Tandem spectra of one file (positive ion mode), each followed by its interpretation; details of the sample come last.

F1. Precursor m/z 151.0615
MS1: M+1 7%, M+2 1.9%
# S [above 25% of base peak]
151.062 [C6H7N4O+ precursor]
# M [5-25%]
55.029 [C2H3N2+ loss of C4H4N2O],94.040 [C4H4N3+ loss of C2H3NO],110.035 [C4H4N3O+ loss of C2H3N],133.051 [C6H5N4+ loss of H2O]
# W [below 5%]
64.050,69.045 [C3H5N2+ loss of C3H2N2O],71.078,82.040 [C3H4N3+ loss of C3H3NO],88.925,96.056 [C4H6N3+ loss of C2HNO],106.040 [C5H4N3+ loss of CH3NO],108.056 [C5H6N3+ loss of HNCO],124.051 [C5H6N3O+ loss of HCN]
Assignment: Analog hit: 3-methyladenine | Cn1cnc(N)c2ncnc1-2 | [M+H]+ | delta +0.9840 | +O -HN. Likely C6H6N4O, observed as [M+H]+. The scaffold is a hypothesis. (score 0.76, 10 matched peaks). RT = 3.1 min Collision energy 53.

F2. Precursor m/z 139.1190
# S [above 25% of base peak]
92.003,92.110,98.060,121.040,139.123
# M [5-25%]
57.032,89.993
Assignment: Not annotated. RT = 3.5 min Collision energy 53.

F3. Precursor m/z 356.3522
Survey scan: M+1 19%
# S [above 25% of base peak]
72.081 [C4H10N+],92.003,356.353 [C22H46NO2+ precursor]
# M [5-25%]
73.987,78.052
Assignment: Ion formula C22H46NO2+; adduct and structure open. RT = 3.4 min Collision energy 53.

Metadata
MS platform: Thermo Q Exactive Orbitrap
Sample: run type: blank
Title: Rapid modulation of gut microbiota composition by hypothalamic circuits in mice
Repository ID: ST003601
